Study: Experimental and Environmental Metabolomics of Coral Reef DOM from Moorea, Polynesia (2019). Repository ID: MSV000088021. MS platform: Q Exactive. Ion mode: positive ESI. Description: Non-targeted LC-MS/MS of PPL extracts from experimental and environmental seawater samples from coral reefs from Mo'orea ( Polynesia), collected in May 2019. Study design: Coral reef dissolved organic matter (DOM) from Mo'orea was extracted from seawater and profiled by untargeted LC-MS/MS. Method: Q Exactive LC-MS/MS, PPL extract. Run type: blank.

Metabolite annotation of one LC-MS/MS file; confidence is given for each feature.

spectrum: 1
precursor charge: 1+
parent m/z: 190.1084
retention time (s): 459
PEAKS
80.0498 : 9 "C5H6N+ (C4H6N4 lost)"
85.0398 : 6
107.0606 : 5 "C6H7N2+ (C3H5N3 lost)"
108.0558 : 8 "C5H6N3+ (C4H6N2 lost)"
122.0713 : 5 "C6H8N3+ (C3H4N2 lost)"
124.0871 : 7 "C6H10N3+ (C3H2N2 lost)"
148.0868 : 5 "C8H10N3+ (CH2N2 lost)"
149.0822 : 100 "C7H9N4+ (C2H3N lost)"
173.0823 : 12 "C9H9N4+ (NH3 lost)"
190.1084 : 23 "precursor"
//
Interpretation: The ion is C9H12N5+. (p = 0.99)

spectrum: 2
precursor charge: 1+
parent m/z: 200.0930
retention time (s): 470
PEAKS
109.0398 : 32
118.0401 : 85 "C6H4N3+ (C4H6N2 lost)"
122.0714 : 7 "C6H8N3+ (C4H2N2 lost)"
132.0559 : 15 "C7H6N3+ (C3H4N2 lost)"
133.0639 : 18 "C7H7N3+•"
136.0508 : 97
159.0668 : 91 "C8H7N4+ (C2H3N lost)"
160.0746 : 100 "C8H8N4+•"
173.0825 : 16 "C9H9N4+ (HCN lost)"
200.0931 : 96 "precursor"
//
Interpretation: The ion is C10H10N5+. (p = 0.93)

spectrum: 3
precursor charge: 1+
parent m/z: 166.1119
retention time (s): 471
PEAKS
124.0872 : 18 "C6H10N3+ (CH2N2 lost)"
125.0824 : 100 "C5H9N4+ (C2H3N lost)"
149.0822 : 18 "C7H9N4+ (NH3 lost)"
166.1091 : 32 "precursor"
//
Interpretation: The ion is C7H12N5+. (p = 0.90)

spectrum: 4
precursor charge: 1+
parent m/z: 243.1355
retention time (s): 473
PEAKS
120.0561 : 8 "C6H6N3+ (C6H9N3 lost)"
134.0714 : 3
161.0826 : 75 "C8H9N4+ (C4H6N2 lost)"
163.0980 : 4
179.0930 : 35
202.1089 : 100 "C10H12N5+ (C2H3N lost)"
220.1199 : 83
220.1414 : 4
243.1361 : 31 "precursor"
//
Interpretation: The ion is C12H15N6+. Another ion of the same compound would help confirm this. (p = 0.98)

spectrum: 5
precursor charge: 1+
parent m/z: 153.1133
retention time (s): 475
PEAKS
83.0606 : 4
85.0763 : 10 "C4H9N2+ (C3H4N2 lost)"
95.0605 : 27 "C5H7N2+ (C2H6N2 lost)"
109.0763 : 6 "C6H9N2+ (CH4N2 lost)"
110.0715 : 24 "C5H8N3+ (C2H5N lost)"
111.0795 : 22
111.0917 : 22 "C6H11N2+ (CH2N2 lost)"
112.0871 : 100 "C5H10N3+ (C2H3N lost)"
136.0871 : 41 "C7H10N3+ (NH3 lost)"
153.1136 : 51 "precursor"
//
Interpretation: The ion is C7H13N4+. (p = 1.00)

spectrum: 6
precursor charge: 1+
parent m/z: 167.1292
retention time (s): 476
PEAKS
109.0762 : 4
125.0823 : 100 "C5H9N4+ (C3H6 lost)"
126.0863 : 6
150.1028 : 8 "C8H12N3+ (NH3 lost)"
167.1305 : 9 "precursor"
//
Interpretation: C8H15N4+; most likely C8H14N4 as [M+H]+. No structure assigned. (p = 0.88)

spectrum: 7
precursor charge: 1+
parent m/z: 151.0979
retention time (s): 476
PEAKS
81.0450 : 15 "C4H5N2+ (C3H6N2 lost)"
83.0606 : 9 "C4H7N2+ (C3H4N2 lost)"
93.0449 : 10 "C5H5N2+ (C2H6N2 lost)"
109.0762 : 11 "C6H9N2+ (CH2N2 lost)"
110.0715 : 58 "C5H8N3+ (C2H3N lost)"
111.0792 : 64
122.0715 : 7 "C6H8N3+ (CH3N lost)"
124.0871 : 18 "C6H10N3+ (HCN lost)"
134.0714 : 28 "C7H8N3+ (NH3 lost)"
151.0979 : 100 "precursor"
//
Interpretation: The ion is C7H11N4+. (p = 0.99)

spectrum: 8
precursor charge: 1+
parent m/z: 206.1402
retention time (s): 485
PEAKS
83.0606 : 41 "C4H7N2+ (C6H9N3 lost)"
107.0605 : 31 "C6H7N2+ (C4H9N3 lost)"
124.0871 : 83 "C6H10N3+ (C4H6N2 lost)"
148.0871 : 60 "C8H10N3+ (C2H6N2 lost)"
164.1181 : 6 "C9H14N3+ (CH2N2 lost)"
165.1137 : 100 "C8H13N4+ (C2H3N lost)"
189.1136 : 17 "C10H13N4+ (NH3 lost)"
206.1393 : 15 "precursor"
//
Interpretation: The ion is C10H16N5+. (p = 1.00)

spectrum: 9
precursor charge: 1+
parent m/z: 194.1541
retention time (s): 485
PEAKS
93.0700 : 21 "C7H9+ (C5H11NO lost)"
107.0857 : 8 "C8H11+ (C4H9NO lost)"
109.1012 : 3 "C8H13+ (C4H7NO lost)"
121.0761 : 3
130.0169 : 4
135.0442 : 10
135.1170 : 46 "C10H15+ (C2H5NO lost)"
152.1436 : 12 "C10H18N+ (C2H2O lost)"
177.1273 : 3 "C12H17O+ (NH3 lost)"
194.1542 : 100 "precursor"
//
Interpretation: C12H20NO+; most likely C12H19NO as [M+H]+. No structure assigned. (p = 0.75)
